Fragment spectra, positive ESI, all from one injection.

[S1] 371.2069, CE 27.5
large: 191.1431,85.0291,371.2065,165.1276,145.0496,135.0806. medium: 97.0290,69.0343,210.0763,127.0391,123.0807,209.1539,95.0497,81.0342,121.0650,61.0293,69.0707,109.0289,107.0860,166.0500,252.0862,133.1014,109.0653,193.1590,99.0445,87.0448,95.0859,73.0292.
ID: Composition C19H31O7+; not identified further.
Peak formulas, by exact mass: m/z 61.0293 C2H5O2+ | m/z 69.0343 C4H5O+ | m/z 69.0707 C5H9+ | m/z 73.0292 C3H5O2+ | m/z 81.0342 C5H5O+ | m/z 85.0291 C4H5O2+ | m/z 87.0448 C4H7O2+ | m/z 95.0497 C6H7O+ | m/z 95.0859 C7H11+ | m/z 97.0290 C5H5O2+ | m/z 99.0445 C5H7O2+ | m/z 107.0860 C8H11+ | m/z 109.0289 C6H5O2+ | m/z 109.0653 C7H9O+ | m/z 121.0650 C8H9O+ | m/z 123.0807 C8H11O+ | m/z 127.0391 C6H7O3+ | m/z 133.1014 C10H13+ | m/z 135.0806 C9H11O+ | m/z 145.0496 C6H9O4+ | m/z 165.1276 C11H17O+ | m/z 191.1431 C13H19O+ loss of C6H12O6 | m/z 193.1590 C13H21O+ loss of C6H10O6 | m/z 209.1539 C13H21O2+ loss of C6H10O5 | m/z 371.2065 C19H31O7+ precursor

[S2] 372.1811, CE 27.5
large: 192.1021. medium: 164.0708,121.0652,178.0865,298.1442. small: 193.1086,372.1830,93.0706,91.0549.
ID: Composition C21H26NO5+; not identified further.
Peak formulas, by exact mass: m/z 121.0652 C8H9O+ | m/z 164.0708 C9H10NO2+ | m/z 178.0865 C10H12NO2+ loss of C11H14O3 | m/z 192.1021 C11H14NO2+ loss of C10H12O3 | m/z 298.1442 C18H20NO3+ loss of C3H6O2 | m/z 372.1830 C21H26NO5+ precursor

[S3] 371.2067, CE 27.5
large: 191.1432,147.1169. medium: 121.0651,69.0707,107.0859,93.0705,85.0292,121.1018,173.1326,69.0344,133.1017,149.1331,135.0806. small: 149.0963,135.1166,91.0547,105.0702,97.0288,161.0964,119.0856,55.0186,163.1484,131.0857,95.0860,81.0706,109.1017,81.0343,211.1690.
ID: Level 3: related to the [M+H]+ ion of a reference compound, CC(=O)CCC1=C(C)C(OC2OC(CO)C(O)C(O)C2O)C(O)CC1(C)C, with -H2O (-18.0106 Da). Ion formula C19H31O7+. Treat the relationship as a lead only.
Peak formulas, by exact mass: m/z 81.0706 C6H9+ | m/z 85.0292 C4H5O2+ | m/z 91.0547 C7H7+ | m/z 93.0705 C7H9+ | m/z 95.0860 C7H11+ | m/z 97.0288 C5H5O2+ | m/z 105.0702 C8H9+ | m/z 107.0859 C8H11+ | m/z 109.1017 C8H13+ | m/z 119.0856 C9H11+ | m/z 121.0651 C8H9O+ | m/z 121.1018 C9H13+ | m/z 131.0857 C10H11+ | m/z 133.1017 C10H13+ | m/z 135.0806 C9H11O+ | m/z 135.1166 C10H15+ | m/z 147.1169 C11H15+ | m/z 149.0963 C10H13O+ | m/z 149.1331 C11H17+ | m/z 163.1484 C12H19+ | m/z 173.1326 C13H17+ loss of C6H14O7 | m/z 191.1432 C13H19O+ loss of C6H12O6

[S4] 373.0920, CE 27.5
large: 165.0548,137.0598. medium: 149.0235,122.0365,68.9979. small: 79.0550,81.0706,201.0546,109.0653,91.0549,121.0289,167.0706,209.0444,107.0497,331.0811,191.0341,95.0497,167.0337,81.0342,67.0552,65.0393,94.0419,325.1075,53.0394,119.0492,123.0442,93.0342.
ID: Ion C19H17O8+, likely [M+H]+ of C19H16O8; structure open.
Peak formulas, by exact mass: m/z 68.9979 C3HO2+ | m/z 79.0550 C6H7+ | m/z 81.0706 C6H9+ | m/z 137.0598 C8H9O2+ | m/z 149.0235 C8H5O3+ | m/z 165.0548 C9H9O3+

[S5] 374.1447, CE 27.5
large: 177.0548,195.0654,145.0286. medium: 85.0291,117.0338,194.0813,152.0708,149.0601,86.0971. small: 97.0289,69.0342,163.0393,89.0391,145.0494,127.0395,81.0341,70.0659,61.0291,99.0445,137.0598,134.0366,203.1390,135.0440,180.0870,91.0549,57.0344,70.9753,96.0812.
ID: Composition C16H24NO9+; not identified further.
Peak formulas, by exact mass: m/z 69.0342 C4H5O+ | m/z 85.0291 C4H5O2+ | m/z 97.0289 C5H5O2+ | m/z 117.0338 C8H5O+ | m/z 145.0286 C9H5O2+ | m/z 149.0601 C9H9O2+ | m/z 152.0708 C8H10NO2+ | m/z 163.0393 C9H7O3+ | m/z 177.0548 C10H9O3+ loss of C6H15NO6 | m/z 194.0813 C10H12NO3+ loss of C6H12O6 | m/z 195.0654 C10H11O4+ loss of C6H13NO5

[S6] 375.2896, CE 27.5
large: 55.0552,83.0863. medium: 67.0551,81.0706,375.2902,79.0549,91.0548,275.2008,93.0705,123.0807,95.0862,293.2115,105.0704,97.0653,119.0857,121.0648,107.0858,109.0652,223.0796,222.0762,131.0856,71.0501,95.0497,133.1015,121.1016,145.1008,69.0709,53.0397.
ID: Composition C24H39O3+; not identified further.
Peak formulas, by exact mass: m/z 53.0397 C4H5+ | m/z 55.0552 C4H7+ | m/z 67.0551 C5H7+ | m/z 69.0709 C5H9+ | m/z 71.0501 C4H7O+ | m/z 79.0549 C6H7+ | m/z 81.0706 C6H9+ | m/z 83.0863 C6H11+ | m/z 91.0548 C7H7+ | m/z 93.0705 C7H9+ | m/z 95.0497 C6H7O+ | m/z 95.0862 C7H11+ | m/z 97.0653 C6H9O+ | m/z 105.0704 C8H9+ | m/z 107.0858 C8H11+ | m/z 109.0652 C7H9O+ | m/z 119.0857 C9H11+ | m/z 121.0648 C8H9O+ | m/z 121.1016 C9H13+ | m/z 123.0807 C8H11O+ | m/z 131.0856 C10H11+ | m/z 133.1015 C10H13+ | m/z 145.1008 C11H13+ | m/z 275.2008 C18H27O2+ loss of C6H12O | m/z 293.2115 C18H29O3+ loss of C6H10 | m/z 375.2902 C24H39O3+ precursor

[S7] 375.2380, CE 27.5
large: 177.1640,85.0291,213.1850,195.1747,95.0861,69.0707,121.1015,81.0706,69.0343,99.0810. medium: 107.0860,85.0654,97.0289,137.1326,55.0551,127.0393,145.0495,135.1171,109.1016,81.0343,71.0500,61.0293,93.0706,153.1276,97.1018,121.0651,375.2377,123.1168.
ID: Composition C19H35O7+; not identified further.
Peak formulas, by exact mass: m/z 55.0551 C4H7+ | m/z 61.0293 C2H5O2+ | m/z 69.0343 C4H5O+ | m/z 69.0707 C5H9+ | m/z 71.0500 C4H7O+ | m/z 81.0343 C5H5O+ | m/z 81.0706 C6H9+ | m/z 85.0291 C4H5O2+ | m/z 85.0654 C5H9O+ | m/z 93.0706 C7H9+ | m/z 95.0861 C7H11+ | m/z 97.0289 C5H5O2+ | m/z 97.1018 C7H13+ | m/z 99.0810 C6H11O+ | m/z 107.0860 C8H11+ | m/z 109.1016 C8H13+ | m/z 121.0651 C8H9O+ | m/z 121.1015 C9H13+ | m/z 123.1168 C9H15+ | m/z 127.0393 C6H7O3+ | m/z 135.1171 C10H15+ | m/z 137.1326 C10H17+ | m/z 145.0495 C6H9O4+ | m/z 153.1276 C10H17O+ | m/z 177.1640 C13H21+ loss of C6H14O7 | m/z 195.1747 C13H23O+ loss of C6H12O6 | m/z 213.1850 C13H25O2+ loss of C6H10O5 | m/z 375.2377 C19H35O7+ precursor

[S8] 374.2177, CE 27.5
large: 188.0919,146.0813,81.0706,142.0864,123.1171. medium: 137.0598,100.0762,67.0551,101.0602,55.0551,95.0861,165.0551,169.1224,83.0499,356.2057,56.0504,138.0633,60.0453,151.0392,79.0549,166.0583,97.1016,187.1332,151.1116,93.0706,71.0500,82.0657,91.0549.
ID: Ion C18H32NO7+, likely [M+H]+ of C18H31NO7; structure open.
Peak formulas, by exact mass: m/z 55.0551 C4H7+ | m/z 56.0504 C3H6N+ | m/z 60.0453 C2H6NO+ | m/z 67.0551 C5H7+ | m/z 71.0500 C4H7O+ | m/z 79.0549 C6H7+ | m/z 81.0706 C6H9+ | m/z 82.0657 C5H8N+ | m/z 83.0499 C5H7O+ | m/z 91.0549 C7H7+ | m/z 93.0706 C7H9+ | m/z 95.0861 C7H11+ | m/z 97.1016 C7H13+ | m/z 100.0762 C5H10NO+ | m/z 101.0602 C5H9O2+ | m/z 123.1171 C9H15+ | m/z 137.0598 C8H9O2+ | m/z 142.0864 C7H12NO2+ | m/z 146.0813 C6H12NO3+ | m/z 151.0392 C8H7O3+ | m/z 151.1116 C10H15O+ | m/z 165.0551 C9H9O3+ | m/z 169.1224 C10H17O2+ | m/z 187.1332 C10H19O3+ loss of C8H13NO4 | m/z 188.0919 C8H14NO4+ loss of C10H18O3

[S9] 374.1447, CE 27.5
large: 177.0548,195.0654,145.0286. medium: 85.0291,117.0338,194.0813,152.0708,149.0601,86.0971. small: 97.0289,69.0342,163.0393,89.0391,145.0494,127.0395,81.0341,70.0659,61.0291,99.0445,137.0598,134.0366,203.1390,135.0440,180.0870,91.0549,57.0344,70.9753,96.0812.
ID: Composition C16H24NO9+; not identified further.
Peak formulas, by exact mass: m/z 69.0342 C4H5O+ | m/z 85.0291 C4H5O2+ | m/z 97.0289 C5H5O2+ | m/z 117.0338 C8H5O+ | m/z 145.0286 C9H5O2+ | m/z 149.0601 C9H9O2+ | m/z 152.0708 C8H10NO2+ | m/z 163.0393 C9H7O3+ | m/z 177.0548 C10H9O3+ loss of C6H15NO6 | m/z 194.0813 C10H12NO3+ loss of C6H12O6 | m/z 195.0654 C10H11O4+ loss of C6H13NO5

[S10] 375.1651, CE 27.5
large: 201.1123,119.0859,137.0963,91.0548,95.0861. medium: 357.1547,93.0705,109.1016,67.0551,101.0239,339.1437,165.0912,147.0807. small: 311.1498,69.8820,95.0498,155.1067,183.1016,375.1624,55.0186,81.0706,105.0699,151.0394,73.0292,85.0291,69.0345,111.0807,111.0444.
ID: Ion C17H27O9+, likely [M+H]+ of C17H26O9; structure open.
Peak formulas, by exact mass: m/z 67.0551 C5H7+ | m/z 91.0548 C7H7+ | m/z 93.0705 C7H9+ | m/z 95.0498 C6H7O+ | m/z 95.0861 C7H11+ | m/z 101.0239 C4H5O3+ | m/z 109.1016 C8H13+ | m/z 119.0859 C9H11+ | m/z 137.0963 C9H13O+ | m/z 147.0807 C10H11O+ | m/z 165.0912 C10H13O2+ | m/z 201.1123 C10H17O4+ loss of C7H10O5 | m/z 311.1498 C16H23O6+ loss of CH2O2 + H2O | m/z 339.1437 C17H23O7+ loss of 2 H2O | m/z 357.1547 C17H25O8+ loss of H2O | m/z 375.1624 C17H27O9+ precursor

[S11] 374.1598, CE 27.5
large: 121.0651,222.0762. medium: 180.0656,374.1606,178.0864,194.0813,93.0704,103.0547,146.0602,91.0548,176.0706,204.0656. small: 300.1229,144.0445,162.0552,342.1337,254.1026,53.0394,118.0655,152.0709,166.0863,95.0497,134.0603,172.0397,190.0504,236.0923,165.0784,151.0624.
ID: Ion C20H24NO6+, likely [M+H]+ of C20H23NO6; structure open.
Peak formulas, by exact mass: m/z 91.0548 C7H7+ | m/z 93.0704 C7H9+ | m/z 103.0547 C8H7+ | m/z 121.0651 C8H9O+ | m/z 144.0445 C9H6NO+ | m/z 146.0602 C9H8NO+ | m/z 176.0706 C10H10NO2+ loss of C10H14O4 | m/z 178.0864 C10H12NO2+ loss of C10H12O4 | m/z 180.0656 C9H10NO3+ loss of C11H14O3 | m/z 194.0813 C10H12NO3+ loss of C10H12O3 | m/z 204.0656 C11H10NO3+ loss of C9H14O3 | m/z 222.0762 C11H12NO4+ loss of C9H12O2 | m/z 300.1229 C17H18NO4+ loss of C3H6O2 | m/z 374.1606 C20H24NO6+ precursor

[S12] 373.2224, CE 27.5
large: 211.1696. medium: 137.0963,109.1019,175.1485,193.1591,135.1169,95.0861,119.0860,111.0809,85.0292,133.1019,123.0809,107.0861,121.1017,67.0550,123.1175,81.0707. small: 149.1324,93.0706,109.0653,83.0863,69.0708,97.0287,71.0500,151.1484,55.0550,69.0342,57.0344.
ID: Ion C19H33O7+, likely [M+H]+ of C19H32O7; structure open.
Peak formulas, by exact mass: m/z 67.0550 C5H7+ | m/z 81.0707 C6H9+ | m/z 85.0292 C4H5O2+ | m/z 93.0706 C7H9+ | m/z 95.0861 C7H11+ | m/z 107.0861 C8H11+ | m/z 109.1019 C8H13+ | m/z 111.0809 C7H11O+ | m/z 119.0860 C9H11+ | m/z 121.1017 C9H13+ | m/z 123.0809 C8H11O+ | m/z 123.1175 C9H15+ | m/z 133.1019 C10H13+ | m/z 135.1169 C10H15+ | m/z 137.0963 C9H13O+ | m/z 149.1324 C11H17+ | m/z 175.1485 C13H19+ loss of C6H14O7 | m/z 193.1591 C13H21O+ loss of C6H12O6 | m/z 211.1696 C13H23O2+ loss of C6H10O5

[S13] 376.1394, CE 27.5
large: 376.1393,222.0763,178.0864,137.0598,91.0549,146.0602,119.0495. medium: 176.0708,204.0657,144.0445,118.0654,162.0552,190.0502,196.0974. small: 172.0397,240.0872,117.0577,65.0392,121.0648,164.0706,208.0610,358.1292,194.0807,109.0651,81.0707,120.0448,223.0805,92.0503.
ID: Ion C19H22NO7+, likely [M+H]+ of C19H21NO7; structure open.
Peak formulas, by exact mass: m/z 91.0549 C7H7+ | m/z 118.0654 C8H8N+ | m/z 119.0495 C8H7O+ | m/z 137.0598 C8H9O2+ | m/z 144.0445 C9H6NO+ | m/z 146.0602 C9H8NO+ | m/z 162.0552 C9H8NO2+ | m/z 176.0708 C10H10NO2+ | m/z 178.0864 C10H12NO2+ loss of C9H10O5 | m/z 190.0502 C10H8NO3+ loss of C9H14O4 | m/z 196.0974 C10H14NO3+ loss of C9H8O4 | m/z 204.0657 C11H10NO3+ loss of C8H12O4 | m/z 222.0763 C11H12NO4+ loss of C8H10O3 | m/z 376.1393 C19H22NO7+ precursor

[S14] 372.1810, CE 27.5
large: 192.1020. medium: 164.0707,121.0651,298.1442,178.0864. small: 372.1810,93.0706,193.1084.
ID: Composition C21H26NO5+; not identified further.
Peak formulas, by exact mass: m/z 121.0651 C8H9O+ | m/z 164.0707 C9H10NO2+ | m/z 178.0864 C10H12NO2+ loss of C11H14O3 | m/z 192.1020 C11H14NO2+ loss of C10H12O3 | m/z 298.1442 C18H20NO3+ loss of C3H6O2 | m/z 372.1810 C21H26NO5+ precursor

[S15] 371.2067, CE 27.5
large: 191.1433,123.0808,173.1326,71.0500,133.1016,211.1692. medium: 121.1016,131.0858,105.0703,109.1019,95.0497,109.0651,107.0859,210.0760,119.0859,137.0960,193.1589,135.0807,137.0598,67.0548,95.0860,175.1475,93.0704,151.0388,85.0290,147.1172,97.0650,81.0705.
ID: Ion C19H31O7+, likely [M+H]+ of C19H30O7; structure open.
Peak formulas, by exact mass: m/z 67.0548 C5H7+ | m/z 71.0500 C4H7O+ | m/z 81.0705 C6H9+ | m/z 85.0290 C4H5O2+ | m/z 93.0704 C7H9+ | m/z 95.0497 C6H7O+ | m/z 95.0860 C7H11+ | m/z 97.0650 C6H9O+ | m/z 105.0703 C8H9+ | m/z 107.0859 C8H11+ | m/z 109.0651 C7H9O+ | m/z 109.1019 C8H13+ | m/z 119.0859 C9H11+ | m/z 121.1016 C9H13+ | m/z 123.0808 C8H11O+ | m/z 131.0858 C10H11+ | m/z 133.1016 C10H13+ | m/z 135.0807 C9H11O+ | m/z 137.0598 C8H9O2+ | m/z 137.0960 C9H13O+ | m/z 147.1172 C11H15+ | m/z 151.0388 C8H7O3+ | m/z 173.1326 C13H17+ loss of C6H14O7 | m/z 191.1433 C13H19O+ loss of C6H12O6 | m/z 193.1589 C13H21O+ loss of C6H10O6 | m/z 211.1692 C13H23O2+ loss of C6H8O5

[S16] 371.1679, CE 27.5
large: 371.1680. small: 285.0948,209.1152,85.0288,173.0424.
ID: Composition C16H28NaO8+; not identified further.
Peak formulas, by exact mass: m/z 85.0288 C4H5O2+ | m/z 173.0424 C5H10NaO5+ loss of C11H18O3 | m/z 209.1152 C10H18NaO3+ loss of C6H10O5 | m/z 285.0948 C11H18NaO7+ loss of C5H10O | m/z 371.1680 C16H28NaO8+ precursor

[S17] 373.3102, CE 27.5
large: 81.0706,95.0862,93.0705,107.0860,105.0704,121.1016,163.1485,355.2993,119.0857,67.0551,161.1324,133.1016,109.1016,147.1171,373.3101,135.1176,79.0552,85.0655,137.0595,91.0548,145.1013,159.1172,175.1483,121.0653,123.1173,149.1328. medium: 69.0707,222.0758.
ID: Composition C25H41O2+; not identified further.
Peak formulas, by exact mass: m/z 67.0551 C5H7+ | m/z 69.0707 C5H9+ | m/z 79.0552 C6H7+ | m/z 81.0706 C6H9+ | m/z 85.0655 C5H9O+ | m/z 91.0548 C7H7+ | m/z 93.0705 C7H9+ | m/z 95.0862 C7H11+ | m/z 105.0704 C8H9+ | m/z 107.0860 C8H11+ | m/z 109.1016 C8H13+ | m/z 119.0857 C9H11+ | m/z 121.0653 C8H9O+ | m/z 121.1016 C9H13+ | m/z 123.1173 C9H15+ | m/z 133.1016 C10H13+ | m/z 135.1176 C10H15+ | m/z 137.0595 C8H9O2+ | m/z 145.1013 C11H13+ | m/z 147.1171 C11H15+ | m/z 149.1328 C11H17+ | m/z 159.1172 C12H15+ | m/z 161.1324 C12H17+ | m/z 163.1485 C12H19+ | m/z 175.1483 C13H19+ loss of C12H22O2 | m/z 355.2993 C25H39O+ loss of H2O | m/z 373.3101 C25H41O2+ precursor

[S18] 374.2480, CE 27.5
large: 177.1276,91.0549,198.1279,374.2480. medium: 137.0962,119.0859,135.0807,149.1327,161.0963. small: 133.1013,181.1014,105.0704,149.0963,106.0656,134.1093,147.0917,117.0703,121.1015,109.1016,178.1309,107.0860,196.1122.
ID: Ion C26H32NO+, likely [M+H]+ of C26H31NO; structure open.
Peak formulas, by exact mass: m/z 91.0549 C7H7+ | m/z 119.0859 C9H11+ | m/z 133.1013 C10H13+ | m/z 135.0807 C9H11O+ | m/z 137.0962 C9H13O+ | m/z 149.1327 C11H17+ | m/z 161.0963 C11H13O+ | m/z 177.1276 C12H17O+ loss of C14H15N | m/z 181.1014 C14H13+ loss of C12H19NO | m/z 198.1279 C14H16N+ loss of C12H16O | m/z 374.2480 C26H32NO+ precursor

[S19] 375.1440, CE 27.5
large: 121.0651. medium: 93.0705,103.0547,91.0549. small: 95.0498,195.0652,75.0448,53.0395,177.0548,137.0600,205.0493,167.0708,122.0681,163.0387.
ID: Ion formula probably C20H23O7+.
Peak formulas, by exact mass: m/z 91.0549 C7H7+ | m/z 93.0705 C7H9+ | m/z 103.0547 C8H7+ | m/z 121.0651 C8H9O+

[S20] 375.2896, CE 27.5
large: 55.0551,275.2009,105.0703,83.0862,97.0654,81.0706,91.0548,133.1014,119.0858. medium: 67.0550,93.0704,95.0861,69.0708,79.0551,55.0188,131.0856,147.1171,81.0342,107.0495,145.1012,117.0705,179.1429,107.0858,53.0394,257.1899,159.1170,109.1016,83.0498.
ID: Composition C24H39O3+; not identified further.
Peak formulas, by exact mass: m/z 53.0394 C4H5+ | m/z 55.0188 C3H3O+ | m/z 55.0551 C4H7+ | m/z 67.0550 C5H7+ | m/z 69.0708 C5H9+ | m/z 79.0551 C6H7+ | m/z 81.0342 C5H5O+ | m/z 81.0706 C6H9+ | m/z 83.0498 C5H7O+ | m/z 83.0862 C6H11+ | m/z 91.0548 C7H7+ | m/z 93.0704 C7H9+ | m/z 95.0861 C7H11+ | m/z 97.0654 C6H9O+ | m/z 105.0703 C8H9+ | m/z 107.0495 C7H7O+ | m/z 107.0858 C8H11+ | m/z 109.1016 C8H13+ | m/z 117.0705 C9H9+ | m/z 119.0858 C9H11+ | m/z 131.0856 C10H11+ | m/z 133.1014 C10H13+ | m/z 145.1012 C11H13+ | m/z 147.1171 C11H15+ | m/z 159.1170 C12H15+ | m/z 179.1429 C12H19O+ loss of C12H20O2 | m/z 257.1899 C18H25O+ loss of C6H14O2 | m/z 275.2009 C18H27O2+ loss of C6H12O

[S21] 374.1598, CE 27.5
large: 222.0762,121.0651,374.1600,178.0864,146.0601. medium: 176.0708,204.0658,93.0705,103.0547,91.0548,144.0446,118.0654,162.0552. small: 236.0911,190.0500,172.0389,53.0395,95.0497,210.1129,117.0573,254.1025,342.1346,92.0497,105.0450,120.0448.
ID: Composition C20H24NO6+; not identified further.
Peak formulas, by exact mass: m/z 91.0548 C7H7+ | m/z 93.0705 C7H9+ | m/z 103.0547 C8H7+ | m/z 118.0654 C8H8N+ | m/z 121.0651 C8H9O+ | m/z 144.0446 C9H6NO+ | m/z 146.0601 C9H8NO+ | m/z 162.0552 C9H8NO2+ | m/z 172.0389 C10H6NO2+ | m/z 176.0708 C10H10NO2+ loss of C10H14O4 | m/z 178.0864 C10H12NO2+ loss of C10H12O4 | m/z 190.0500 C10H8NO3+ loss of C10H16O3 | m/z 204.0658 C11H10NO3+ loss of C9H14O3 | m/z 222.0762 C11H12NO4+ loss of C9H12O2 | m/z 374.1600 C20H24NO6+ precursor

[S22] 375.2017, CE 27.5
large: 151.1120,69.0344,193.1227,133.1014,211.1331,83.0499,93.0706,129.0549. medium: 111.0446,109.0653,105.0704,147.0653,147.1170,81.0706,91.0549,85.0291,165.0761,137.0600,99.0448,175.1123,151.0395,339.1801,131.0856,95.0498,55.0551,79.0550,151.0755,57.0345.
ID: Ion C18H31O8+, likely [M+H]+ of C18H30O8; structure open.
Candidates for C18H30O8 [M+H]+, with the chance of each: 0.19 CCC=CCC1C(=O)CCC1CC(=O)OCC(O)C(O)C(O)C(O)CO (in silico) | 0.81 something else
Peak formulas, by exact mass: m/z 55.0551 C4H7+ | m/z 57.0345 C3H5O+ | m/z 69.0344 C4H5O+ | m/z 79.0550 C6H7+ | m/z 81.0706 C6H9+ | m/z 83.0499 C5H7O+ | m/z 85.0291 C4H5O2+ | m/z 91.0549 C7H7+ | m/z 93.0706 C7H9+ | m/z 95.0498 C6H7O+ | m/z 99.0448 C5H7O2+ | m/z 105.0704 C8H9+ | m/z 109.0653 C7H9O+ | m/z 111.0446 C6H7O2+ | m/z 129.0549 C6H9O3+ | m/z 131.0856 C10H11+ | m/z 133.1014 C10H13+ | m/z 137.0600 C8H9O2+ | m/z 147.0653 C6H11O4+ | m/z 147.1170 C11H15+ | m/z 151.0395 C8H7O3+ | m/z 151.0755 C9H11O2+ | m/z 151.1120 C10H15O+ | m/z 165.0761 C6H13O5+ | m/z 175.1123 C12H15O+ | m/z 193.1227 C12H17O2+ loss of C6H14O6 | m/z 211.1331 C12H19O3+ loss of C6H12O5 | m/z 339.1801 C18H27O6+ loss of 2 H2O

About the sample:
Species named by the depositors: Osmanthus fragrans
Acquired on: Q Exactive
Study: Reference metabolome of Osmanthus fragrans, several tissues, redundant spectra removed
